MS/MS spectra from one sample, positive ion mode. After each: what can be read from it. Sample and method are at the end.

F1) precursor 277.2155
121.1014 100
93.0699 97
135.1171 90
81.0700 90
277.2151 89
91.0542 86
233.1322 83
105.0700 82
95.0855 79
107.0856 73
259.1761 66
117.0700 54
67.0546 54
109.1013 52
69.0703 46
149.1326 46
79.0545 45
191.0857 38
Level 4: C18H29O2+. Retention time: 4.2 min.
Assigned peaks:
277.2151 C18H29O2+ precursor
149.1326 C11H17+
135.1171 C10H15+
117.0700 C9H9+
109.1013 C8H13+
107.0856 C8H11+
105.0700 C8H9+
95.0855 C7H11+
93.0699 C7H9+
91.0542 C7H7+
81.0700 C6H9+
79.0545 C6H7+
69.0703 C5H9+
67.0546 C5H7+

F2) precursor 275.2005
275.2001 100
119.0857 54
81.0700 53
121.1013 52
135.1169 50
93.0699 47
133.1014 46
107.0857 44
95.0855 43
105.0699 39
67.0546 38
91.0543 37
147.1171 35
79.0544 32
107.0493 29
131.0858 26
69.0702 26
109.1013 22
Composition C18H27O2+; not identified further. Estimated probability 1.00. Retention time: 4.2 min.
Assigned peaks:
275.2001 C18H27O2+ precursor
147.1171 C11H15+
135.1169 C10H15+
133.1014 C10H13+
131.0858 C10H11+
119.0857 C9H11+
109.1013 C8H13+
107.0857 C8H11+
107.0493 C7H7O+
105.0699 C8H9+
95.0855 C7H11+
93.0699 C7H9+
91.0543 C7H7+
81.0700 C6H9+
79.0544 C6H7+
69.0702 C5H9+
67.0546 C5H7+

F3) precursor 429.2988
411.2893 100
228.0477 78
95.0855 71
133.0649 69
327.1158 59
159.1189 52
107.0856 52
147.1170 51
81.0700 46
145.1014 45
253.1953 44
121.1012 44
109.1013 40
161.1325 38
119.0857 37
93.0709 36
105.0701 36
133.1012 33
Composition C27H41O4+; not identified further. Estimated probability 1.00. Retention time: 4.3 min.
Assigned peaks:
411.2893 C27H39O3+ loss of H2O
253.1953 C19H25+
161.1325 C12H17+
147.1170 C11H15+
145.1014 C11H13+
133.1012 C10H13+
133.0649 C9H9O+
119.0857 C9H11+
109.1013 C8H13+
107.0856 C8H11+
105.0701 C8H9+
95.0855 C7H11+
93.0709 C7H9+
81.0700 C6H9+
Candidates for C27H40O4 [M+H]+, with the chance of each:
CC(=O)OC1CC2C3(C)CCCC(C)(C)C3CCC2(C)C2CC=C(C=O)C(C=O)C12C, p=0.08
C=C1CCC(O)CC1=CC=C1CCCC2(C)C1CCC2C(C)CC1CC(C)(O)C(=O)O1, p=0.06
other, p=0.86

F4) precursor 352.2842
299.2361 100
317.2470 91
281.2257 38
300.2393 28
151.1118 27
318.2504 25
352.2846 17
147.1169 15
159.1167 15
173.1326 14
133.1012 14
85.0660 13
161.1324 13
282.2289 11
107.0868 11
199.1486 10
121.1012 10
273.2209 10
Ion C21H38NO3+, likely [M+NH4]+ of C21H34O3; structure open. Likely class: Steroids and steroid derivatives. Estimated probability 0.93. Retention time: 4.3 min.
Assigned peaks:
352.2846 C21H38NO3+ precursor
317.2470 C21H33O2+ loss of H2O + NH3
299.2361 C21H31O+ loss of 2 H2O + NH3
281.2257 C21H29+ loss of H9NO3
273.2209 C19H29O+ loss of C2H9NO2
173.1326 C13H17+
161.1324 C12H17+
159.1167 C12H15+
151.1118 C10H15O+
147.1169 C11H15+
133.1012 C10H13+
107.0868 C8H11+
85.0660 C5H9O+
Candidates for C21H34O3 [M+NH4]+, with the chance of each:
5alpha-pregnan-3alpha,11beta-diol-20-one, CC(=O)C1CCC2C3CCC4CC(O)CCC4(C)C3C(O)CC12C, p=0.14
CC(=O)C1CCC2C3CC(O)C4CC(O)CCC4(C)C3CCC12C, p=0.10
3alpha,12alpha-Dihydroxy-5beta-pregnan-20-one, CC(=O)C1CCC2C3CCC4CC(O)CCC4(C)C3CC(O)C12C, p=0.04
CC(=O)C1(O)CCC2C3CCC4CC(O)CCC4(C)C3CCC21C, p=0.04
other, p=0.68

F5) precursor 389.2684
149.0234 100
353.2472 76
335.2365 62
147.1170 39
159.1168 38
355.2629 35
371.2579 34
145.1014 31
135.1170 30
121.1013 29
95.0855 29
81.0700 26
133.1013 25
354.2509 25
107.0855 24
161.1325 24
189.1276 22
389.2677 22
Composition C24H37O4+; not identified further. Estimated probability 1.00. Retention time: 4.3 min.
Assigned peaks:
389.2677 C24H37O4+ precursor
371.2579 C24H35O3+ loss of H2O
353.2472 C24H33O2+ loss of 2 H2O
335.2365 C24H31O+ loss of 3 H2O
189.1276 C13H17O+
161.1325 C12H17+
159.1168 C12H15+
149.0234 C8H5O3+
147.1170 C11H15+
145.1014 C11H13+
135.1170 C10H15+
133.1013 C10H13+
107.0855 C8H11+
95.0855 C7H11+
81.0700 C6H9+

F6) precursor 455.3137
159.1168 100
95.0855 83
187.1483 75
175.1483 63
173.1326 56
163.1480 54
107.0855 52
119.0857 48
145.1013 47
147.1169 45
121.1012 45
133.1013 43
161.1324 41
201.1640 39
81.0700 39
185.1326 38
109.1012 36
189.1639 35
Level 3: related to the [M+H-H2O]+ ion of Asiatic Acid, CC1CCC2(C(=O)O)CCC3(C)C(=CCC4C5(C)CC(O)C(O)C(C)(CO)C5CCC43C)C2C1C, with -CH4 (-16.0313 Da). That gives C29H43O4+. The scaffold is a hypothesis. Retention time: 4.3 min.
Assigned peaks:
201.1640 C15H21+
189.1639 C14H21+
187.1483 C14H19+
185.1326 C14H17+
175.1483 C13H19+
173.1326 C13H17+
163.1480 C12H19+
161.1324 C12H17+
159.1168 C12H15+
147.1169 C11H15+
145.1013 C11H13+
133.1013 C10H13+
119.0857 C9H11+
109.1012 C8H13+
107.0855 C8H11+
95.0855 C7H11+
81.0700 C6H9+

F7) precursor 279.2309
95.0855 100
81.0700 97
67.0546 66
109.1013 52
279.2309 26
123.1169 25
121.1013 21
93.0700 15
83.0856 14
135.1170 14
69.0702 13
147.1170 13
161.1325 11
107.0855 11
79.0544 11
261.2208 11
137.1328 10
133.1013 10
Composition C18H31O2+; not identified further. Estimated probability 1.00. Retention time: 4.4 min.
Assigned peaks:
279.2309 C18H31O2+ precursor
261.2208 C18H29O+ loss of H2O
161.1325 C12H17+
147.1170 C11H15+
137.1328 C10H17+
135.1170 C10H15+
133.1013 C10H13+
123.1169 C9H15+
109.1013 C8H13+
107.0855 C8H11+
95.0855 C7H11+
93.0700 C7H9+
83.0856 C6H11+
81.0700 C6H9+
79.0544 C6H7+
69.0702 C5H9+
67.0546 C5H7+

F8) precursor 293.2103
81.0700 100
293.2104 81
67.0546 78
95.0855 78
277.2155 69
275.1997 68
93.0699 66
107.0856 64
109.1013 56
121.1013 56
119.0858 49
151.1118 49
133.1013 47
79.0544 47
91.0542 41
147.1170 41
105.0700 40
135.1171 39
Composition C18H29O3+; not identified further. Estimated probability 1.00. Retention time: 4.4 min.
Assigned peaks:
293.2104 C18H29O3+ precursor
275.1997 C18H27O2+ loss of H2O
151.1118 C10H15O+
147.1170 C11H15+
135.1171 C10H15+
133.1013 C10H13+
119.0858 C9H11+
109.1013 C8H13+
107.0856 C8H11+
105.0700 C8H9+
95.0855 C7H11+
93.0699 C7H9+
91.0542 C7H7+
81.0700 C6H9+
79.0544 C6H7+
67.0546 C5H7+

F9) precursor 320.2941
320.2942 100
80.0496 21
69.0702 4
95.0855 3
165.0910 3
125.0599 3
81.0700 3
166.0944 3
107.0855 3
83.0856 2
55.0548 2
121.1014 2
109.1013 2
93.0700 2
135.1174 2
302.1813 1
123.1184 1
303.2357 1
Composition C21H38NO+; not identified further. Estimated probability 0.97. Retention time: 4.4 min.
Assigned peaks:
320.2942 C21H38NO+ precursor
135.1174 C10H15+
109.1013 C8H13+
107.0855 C8H11+
95.0855 C7H11+
93.0700 C7H9+
83.0856 C6H11+
81.0700 C6H9+
80.0496 C5H6N+
69.0702 C5H9+
55.0548 C4H7+

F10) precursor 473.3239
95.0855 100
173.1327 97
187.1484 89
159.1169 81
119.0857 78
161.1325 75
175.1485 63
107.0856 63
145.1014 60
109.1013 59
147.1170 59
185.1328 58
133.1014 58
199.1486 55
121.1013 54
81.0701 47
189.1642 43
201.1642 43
Ion C29H45O5+, likely [M+H]+ of C29H44O5; structure open. Estimated probability 0.93. Retention time: 4.5 min.
Assigned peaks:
201.1642 C15H21+
199.1486 C15H19+
189.1642 C14H21+
187.1484 C14H19+
185.1328 C14H17+
175.1485 C13H19+
173.1327 C13H17+
161.1325 C12H17+
159.1169 C12H15+
147.1170 C11H15+
145.1014 C11H13+
133.1014 C10H13+
119.0857 C9H11+
109.1013 C8H13+
107.0856 C8H11+
95.0855 C7H11+
81.0701 C6H9+

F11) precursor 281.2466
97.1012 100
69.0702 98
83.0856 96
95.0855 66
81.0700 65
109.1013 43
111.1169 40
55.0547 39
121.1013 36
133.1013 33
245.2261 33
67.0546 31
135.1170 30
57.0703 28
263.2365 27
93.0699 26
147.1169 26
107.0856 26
Composition C18H33O2+; not identified further. Estimated probability 1.00. Retention time: 4.6 min.
Assigned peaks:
263.2365 C18H31O+ loss of H2O
245.2261 C18H29+ loss of 2 H2O
147.1169 C11H15+
135.1170 C10H15+
133.1013 C10H13+
111.1169 C8H15+
109.1013 C8H13+
107.0856 C8H11+
97.1012 C7H13+
95.0855 C7H11+
93.0699 C7H9+
83.0856 C6H11+
81.0700 C6H9+
69.0702 C5H9+
67.0546 C5H7+
57.0703 C4H9+
55.0547 C4H7+

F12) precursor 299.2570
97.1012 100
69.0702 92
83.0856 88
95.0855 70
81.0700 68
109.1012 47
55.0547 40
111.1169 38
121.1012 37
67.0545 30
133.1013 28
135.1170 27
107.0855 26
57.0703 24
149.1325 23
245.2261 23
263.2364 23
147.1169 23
Composition C18H35O3+; not identified further. Estimated probability 1.00. Retention time: 4.6 min.
Assigned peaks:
263.2364 C18H31O+ loss of 2 H2O
245.2261 C18H29+ loss of 3 H2O
149.1325 C11H17+
147.1169 C11H15+
135.1170 C10H15+
133.1013 C10H13+
111.1169 C8H15+
109.1012 C8H13+
107.0855 C8H11+
97.1012 C7H13+
95.0855 C7H11+
83.0856 C6H11+
81.0700 C6H9+
69.0702 C5H9+
67.0545 C5H7+
57.0703 C4H9+
55.0547 C4H7+

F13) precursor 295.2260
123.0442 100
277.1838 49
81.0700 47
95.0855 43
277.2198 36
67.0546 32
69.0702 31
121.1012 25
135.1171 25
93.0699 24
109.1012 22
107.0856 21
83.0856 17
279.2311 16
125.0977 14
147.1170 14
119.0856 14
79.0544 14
Composition C18H31O3+; not identified further. Estimated probability 1.00. Retention time: 4.6 min.
Assigned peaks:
147.1170 C11H15+
135.1171 C10H15+
123.0442 C7H7O2+
119.0856 C9H11+
109.1012 C8H13+
107.0856 C8H11+
95.0855 C7H11+
93.0699 C7H9+
83.0856 C6H11+
81.0700 C6H9+
79.0544 C6H7+
69.0702 C5H9+
67.0546 C5H7+

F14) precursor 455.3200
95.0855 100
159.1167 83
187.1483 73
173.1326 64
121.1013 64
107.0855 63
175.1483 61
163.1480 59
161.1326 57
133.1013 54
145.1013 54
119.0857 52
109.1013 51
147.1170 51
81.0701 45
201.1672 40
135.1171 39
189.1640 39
Composition C29H43O4+; not identified further. Estimated probability 1.00. Retention time: 4.6 min.
Assigned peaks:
189.1640 C14H21+
187.1483 C14H19+
175.1483 C13H19+
173.1326 C13H17+
163.1480 C12H19+
161.1326 C12H17+
159.1167 C12H15+
147.1170 C11H15+
145.1013 C11H13+
135.1171 C10H15+
133.1013 C10H13+
119.0857 C9H11+
109.1013 C8H13+
107.0855 C8H11+
95.0855 C7H11+
81.0701 C6H9+

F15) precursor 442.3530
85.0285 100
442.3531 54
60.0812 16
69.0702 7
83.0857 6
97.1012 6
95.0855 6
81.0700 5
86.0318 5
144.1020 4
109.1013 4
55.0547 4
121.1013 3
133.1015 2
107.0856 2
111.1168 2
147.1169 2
Lipid: CAR 18:1;O (C25H47NO5, [M+H]+). Retention time: 4.6 min.
Assigned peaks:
442.3531 C25H48NO5+ precursor
144.1020 C7H14NO2+
97.1012 C7H13+
95.0855 C7H11+
85.0285 C4H5O2+
83.0857 C6H11+
81.0700 C6H9+
69.0702 C5H9+
60.0812 C3H10N+

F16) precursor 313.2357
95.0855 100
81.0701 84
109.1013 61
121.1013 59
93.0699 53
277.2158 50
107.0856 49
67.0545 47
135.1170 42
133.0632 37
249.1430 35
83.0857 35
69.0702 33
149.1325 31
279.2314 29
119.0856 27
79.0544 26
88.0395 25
Composition C18H33O4+; not identified further. Estimated probability 1.00. Retention time: 4.7 min.
Assigned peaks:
277.2158 C18H29O2+ loss of 2 H2O
149.1325 C11H17+
135.1170 C10H15+
119.0856 C9H11+
109.1013 C8H13+
107.0856 C8H11+
95.0855 C7H11+
93.0699 C7H9+
83.0857 C6H11+
81.0701 C6H9+
79.0544 C6H7+
69.0702 C5H9+
67.0545 C5H7+

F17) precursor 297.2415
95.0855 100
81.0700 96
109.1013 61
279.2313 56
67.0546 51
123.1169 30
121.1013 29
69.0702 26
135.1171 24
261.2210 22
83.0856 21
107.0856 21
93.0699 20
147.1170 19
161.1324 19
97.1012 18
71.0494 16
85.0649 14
Composition C18H33O3+; not identified further. Estimated probability 1.00. Retention time: 4.8 min.
Assigned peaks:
279.2313 C18H31O2+ loss of H2O
261.2210 C18H29O+ loss of 2 H2O
161.1324 C12H17+
147.1170 C11H15+
135.1171 C10H15+
123.1169 C9H15+
109.1013 C8H13+
107.0856 C8H11+
97.1012 C7H13+
95.0855 C7H11+
93.0699 C7H9+
85.0649 C5H9O+
83.0856 C6H11+
81.0700 C6H9+
71.0494 C4H7O+
69.0702 C5H9+
67.0546 C5H7+

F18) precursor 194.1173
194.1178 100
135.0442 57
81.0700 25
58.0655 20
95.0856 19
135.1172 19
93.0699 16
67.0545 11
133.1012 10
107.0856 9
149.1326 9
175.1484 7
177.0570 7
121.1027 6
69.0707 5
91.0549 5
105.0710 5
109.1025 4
Composition C11H16NO2+; not identified further. Estimated probability 1.00. Retention time: 4.8 min.
Assigned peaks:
194.1178 C11H16NO2+ precursor
135.1172 C10H15+ loss of CHNO2
135.0442 C8H7O2+ loss of C3H9N
133.1012 C10H13+ loss of CH3NO2
109.1025 C8H13+ loss of C3H3NO2
107.0856 C8H11+ loss of C3H5NO2
105.0710 C8H9+ loss of C3H7NO2
95.0856 C7H11+ loss of C4H5NO2
93.0699 C7H9+
91.0549 C7H7+
81.0700 C6H9+
69.0707 C5H9+
67.0545 C5H7+
58.0655 C3H8N+
Candidates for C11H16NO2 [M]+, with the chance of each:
(4-carboxyphenyl)methyl-trimethylazanium, C[N+](C)(C)Cc1ccc(C(=O)O)cc1, p=0.30
other, p=0.70

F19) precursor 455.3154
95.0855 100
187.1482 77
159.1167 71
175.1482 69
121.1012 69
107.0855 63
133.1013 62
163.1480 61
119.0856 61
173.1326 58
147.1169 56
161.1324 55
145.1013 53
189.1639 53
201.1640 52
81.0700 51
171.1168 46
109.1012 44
Composition C29H43O4+; not identified further. Estimated probability 1.00. Retention time: 4.8 min.
Assigned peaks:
201.1640 C15H21+
189.1639 C14H21+
187.1482 C14H19+
175.1482 C13H19+
173.1326 C13H17+
171.1168 C13H15+
163.1480 C12H19+
161.1324 C12H17+
159.1167 C12H15+
147.1169 C11H15+
145.1013 C11H13+
133.1013 C10H13+
119.0856 C9H11+
109.1012 C8H13+
107.0855 C8H11+
95.0855 C7H11+
81.0700 C6H9+

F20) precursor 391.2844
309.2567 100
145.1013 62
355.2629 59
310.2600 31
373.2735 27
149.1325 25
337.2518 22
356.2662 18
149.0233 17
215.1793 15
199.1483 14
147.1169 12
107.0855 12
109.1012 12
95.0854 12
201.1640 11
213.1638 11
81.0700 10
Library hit: 12-Ketolithocholic acid; C24H38O4; [M+H]+; CC(CCC(=O)O)C1CCC2C3CCC4CC(O)CCC4(C)C3CC(=O)C12C. Retention time: 4.8 min.
Assigned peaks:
373.2735 C24H37O3+ loss of H2O
355.2629 C24H35O2+ loss of 2 H2O
337.2518 C24H33O+ loss of 3 H2O
309.2567 C23H33+ loss of CH6O4
215.1793 C16H23+
213.1638 C16H21+
201.1640 C15H21+
199.1483 C15H19+
149.1325 C11H17+
147.1169 C11H15+
145.1013 C11H13+
109.1012 C8H13+
107.0855 C8H11+
95.0854 C7H11+
81.0700 C6H9+

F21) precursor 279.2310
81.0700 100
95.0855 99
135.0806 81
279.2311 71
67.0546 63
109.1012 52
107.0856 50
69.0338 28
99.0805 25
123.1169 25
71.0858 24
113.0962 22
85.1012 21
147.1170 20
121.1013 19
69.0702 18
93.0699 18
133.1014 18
Composition C18H31O2+; not identified further. Estimated probability 1.00. Retention time: 4.9 min.
Assigned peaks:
279.2311 C18H31O2+ precursor
147.1170 C11H15+
135.0806 C9H11O+
133.1014 C10H13+
123.1169 C9H15+
113.0962 C7H13O+
109.1012 C8H13+
107.0856 C8H11+
99.0805 C6H11O+
95.0855 C7H11+
93.0699 C7H9+
85.1012 C6H13+
81.0700 C6H9+
71.0858 C5H11+
69.0702 C5H9+
69.0338 C4H5O+
67.0546 C5H7+

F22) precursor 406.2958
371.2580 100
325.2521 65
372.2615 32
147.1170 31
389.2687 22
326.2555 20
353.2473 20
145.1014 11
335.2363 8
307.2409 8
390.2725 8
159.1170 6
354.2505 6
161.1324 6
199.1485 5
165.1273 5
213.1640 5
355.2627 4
Ion C24H40NO4+, likely [M+NH4]+ of C24H36O4; structure open. Likely class: Steroids and steroid derivatives. Estimated probability 0.98. Retention time: 4.9 min.
Assigned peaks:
389.2687 C24H37O4+ loss of NH3
371.2580 C24H35O3+ loss of H2O + NH3
353.2473 C24H33O2+ loss of 2 H2O + NH3
335.2363 C24H31O+ loss of H9NO3
325.2521 C23H33O+ loss of CH7NO3
307.2409 C23H31+ loss of CH9NO4
213.1640 C16H21+
199.1485 C15H19+
165.1273 C11H17O+
161.1324 C12H17+
159.1170 C12H15+
147.1170 C11H15+
145.1014 C11H13+
Candidates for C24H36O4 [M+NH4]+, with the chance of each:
3,12-Diketocholanic acid, CC(CCC(=O)O)C1CCC2C3CCC4CC(=O)CCC4(C)C3CC(=O)C12C, p=0.45
3,7-Diketocholanic acid, CC(CCC(=O)O)C1CCC2C3C(=O)CC4CC(=O)CCC4(C)C3CCC12C, p=0.07
other, p=0.48

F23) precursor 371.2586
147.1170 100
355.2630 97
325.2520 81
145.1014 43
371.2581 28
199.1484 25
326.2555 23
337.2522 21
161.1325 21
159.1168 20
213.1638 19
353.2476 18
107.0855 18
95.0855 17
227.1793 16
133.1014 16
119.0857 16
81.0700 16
Composition C24H35O3+; not identified further. Estimated probability 1.00. Retention time: 4.9 min.
Assigned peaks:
371.2581 C24H35O3+ precursor
353.2476 C24H33O2+ loss of H2O
325.2520 C23H33O+ loss of CH2O2
227.1793 C17H23+
213.1638 C16H21+
199.1484 C15H19+
161.1325 C12H17+
159.1168 C12H15+
147.1170 C11H15+
145.1014 C11H13+
133.1014 C10H13+
119.0857 C9H11+
107.0855 C8H11+
95.0855 C7H11+
81.0700 C6H9+

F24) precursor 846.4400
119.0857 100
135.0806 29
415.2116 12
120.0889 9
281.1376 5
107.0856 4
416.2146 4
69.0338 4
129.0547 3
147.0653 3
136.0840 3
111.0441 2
Unassigned. Retention time: 4.9 min.

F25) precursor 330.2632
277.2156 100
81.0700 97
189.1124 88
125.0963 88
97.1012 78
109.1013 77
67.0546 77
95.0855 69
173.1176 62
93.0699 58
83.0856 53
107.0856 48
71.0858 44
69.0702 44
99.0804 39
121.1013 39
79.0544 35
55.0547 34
Ion C18H36NO4+, likely [M+NH4]+ of C18H32O4; structure open. Estimated probability 0.98. Retention time: 4.9 min.
Assigned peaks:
277.2156 C18H29O2+ loss of 2 H2O + NH3
189.1124 C9H17O4+
173.1176 C9H17O3+
125.0963 C8H13O+
109.1013 C8H13+
107.0856 C8H11+
99.0804 C6H11O+
97.1012 C7H13+
95.0855 C7H11+
93.0699 C7H9+
83.0856 C6H11+
81.0700 C6H9+
79.0544 C6H7+
71.0858 C5H11+
69.0702 C5H9+
67.0546 C5H7+
55.0547 C4H7+

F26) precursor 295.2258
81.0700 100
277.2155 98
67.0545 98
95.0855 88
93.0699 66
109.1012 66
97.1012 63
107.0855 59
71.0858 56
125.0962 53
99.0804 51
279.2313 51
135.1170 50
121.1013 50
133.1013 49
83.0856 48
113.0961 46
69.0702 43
Composition C18H31O3+; not identified further. Estimated probability 1.00. Retention time: 5.0 min.
Assigned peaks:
277.2155 C18H29O2+ loss of H2O
135.1170 C10H15+
133.1013 C10H13+
125.0962 C8H13O+
113.0961 C7H13O+
109.1012 C8H13+
107.0855 C8H11+
99.0804 C6H11O+
97.1012 C7H13+
95.0855 C7H11+
93.0699 C7H9+
83.0856 C6H11+
81.0700 C6H9+
71.0858 C5H11+
69.0702 C5H9+
67.0545 C5H7+

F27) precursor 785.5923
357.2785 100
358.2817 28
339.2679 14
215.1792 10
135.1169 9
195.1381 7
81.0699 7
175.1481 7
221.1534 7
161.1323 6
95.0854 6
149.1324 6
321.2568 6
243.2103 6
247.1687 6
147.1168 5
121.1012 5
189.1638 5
Composition C48H81O8+; not identified further. Estimated probability 1.00. Retention time: 5.0 min.
Assigned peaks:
357.2785 C24H37O2+
339.2679 C24H35O+
321.2568 C24H33+
247.1687 C16H23O2+
243.2103 C18H27+
221.1534 C14H21O2+
215.1792 C16H23+
195.1381 C12H19O2+
189.1638 C14H21+
175.1481 C13H19+
161.1323 C12H17+
149.1324 C11H17+
147.1168 C11H15+
135.1169 C10H15+
95.0854 C7H11+
81.0699 C6H9+
Candidates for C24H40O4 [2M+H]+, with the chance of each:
ChenoDeoxyCholic acid, CC(CCC(=O)O)C1CCC2C3C(O)CC4CC(O)CCC4(C)C3CCC12C, p=0.26
Deoxycholic acid, CC(CCC(=O)O)C1CCC2C3CCC4CC(O)CCC4(C)C3CC(O)C12C, p=0.17
Hyodeoxycholic acid, CC(CCC(=O)O)C1CCC2C3CC(O)C4CC(O)CCC4(C)C3CCC12C, p=0.13
1beta,3alpha-Dihydroxy-5beta-cholan-24-oic Acid, CC(CCC(=O)O)C1CCC2C3CCC4CC(O)CC(O)C4(C)C3CCC12C, p=0.09
CC(CCC(=O)O)C1CCC2C3CCC4CC(O)CCC4(C)C3C(O)CC12C, p=0.08
other, p=0.27

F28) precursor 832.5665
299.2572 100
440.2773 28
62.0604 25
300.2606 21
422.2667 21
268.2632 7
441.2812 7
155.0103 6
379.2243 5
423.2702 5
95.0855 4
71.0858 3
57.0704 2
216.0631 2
Unassigned. Retention time: 5.0 min.

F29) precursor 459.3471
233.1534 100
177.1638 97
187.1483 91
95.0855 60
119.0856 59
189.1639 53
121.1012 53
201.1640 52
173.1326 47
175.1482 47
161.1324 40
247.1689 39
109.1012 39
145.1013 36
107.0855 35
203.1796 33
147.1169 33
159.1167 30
Ion C29H47O4+, likely [M+H]+ of C29H46O4; structure open. Estimated probability 0.98. Retention time: 5.0 min.
Assigned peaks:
247.1689 C16H23O2+
233.1534 C15H21O2+
203.1796 C15H23+
201.1640 C15H21+
189.1639 C14H21+
187.1483 C14H19+
177.1638 C13H21+
175.1482 C13H19+
173.1326 C13H17+
161.1324 C12H17+
159.1167 C12H15+
147.1169 C11H15+
145.1013 C11H13+
119.0856 C9H11+
109.1012 C8H13+
107.0855 C8H11+
95.0855 C7H11+

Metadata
Organism: Mus musculus
Instrument: Q Exactive
Run details: method: RPLC positive mode Q Exactive; genotype: Ldlr knockout; time: age 10 weeks; health: obstructive sleep apnea model; treatment: intermittent hypoxia and hypercapnia; material: feces; medium: high-fat diet
Data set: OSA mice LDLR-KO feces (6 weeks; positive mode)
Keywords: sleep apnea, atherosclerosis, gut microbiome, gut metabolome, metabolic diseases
